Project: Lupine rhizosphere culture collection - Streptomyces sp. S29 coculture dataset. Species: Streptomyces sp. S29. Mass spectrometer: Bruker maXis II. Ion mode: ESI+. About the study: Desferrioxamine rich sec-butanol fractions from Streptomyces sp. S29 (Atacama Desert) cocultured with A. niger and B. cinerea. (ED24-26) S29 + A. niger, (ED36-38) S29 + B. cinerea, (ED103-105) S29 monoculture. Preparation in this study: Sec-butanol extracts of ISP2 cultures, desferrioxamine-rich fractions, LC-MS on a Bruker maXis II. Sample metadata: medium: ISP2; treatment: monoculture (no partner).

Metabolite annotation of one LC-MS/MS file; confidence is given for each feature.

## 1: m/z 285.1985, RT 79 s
285.1964 100 C18H25N2O+ precursor
268.1698 99 C18H22NO+ (NH3 lost)
224.1438 27 C16H18N+ (C2H7NO lost)
269.1732 22
240.1748 15 C17H22N+ (CH3NO lost)
238.1592 12 C17H20N+ (CH5NO lost)
225.1466 8
267.1857 6 C18H23N2+ (H2O lost)
240.1390 6 C16H18NO+ (C2H7N lost)
226.1229 3
250.1602 3
241.1786 3
239.1625 3
222.1282 2
256.1696 2
270.1758 1
266.1552 1
Result: Best ion formula, uncertain: C18H25N2O+. Estimated probability 0.68.

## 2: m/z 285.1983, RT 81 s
268.1698 100 C18H22NO+ (NH3 lost)
285.1963 100 C18H25N2O+ precursor
224.1438 29 C16H18N+ (C2H7NO lost)
269.1730 20
240.1753 12 C17H22N+ (CH3NO lost)
238.1593 10 C17H20N+ (CH5NO lost)
267.1854 6 C18H23N2+ (H2O lost)
225.1473 5
240.1386 4 C16H18NO+ (C2H7N lost)
250.1597 3
226.1229 3
241.1779 2
239.1629 2
222.1284 2
270.1761 1
256.1703 1
Result: Best ion formula, uncertain: C18H25N2O+. Estimated probability 0.68.

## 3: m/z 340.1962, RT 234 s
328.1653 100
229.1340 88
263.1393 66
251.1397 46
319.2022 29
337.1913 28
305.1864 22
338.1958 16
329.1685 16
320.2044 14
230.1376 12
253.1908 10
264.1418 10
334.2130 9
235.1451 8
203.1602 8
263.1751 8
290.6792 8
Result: No confident match or formula.
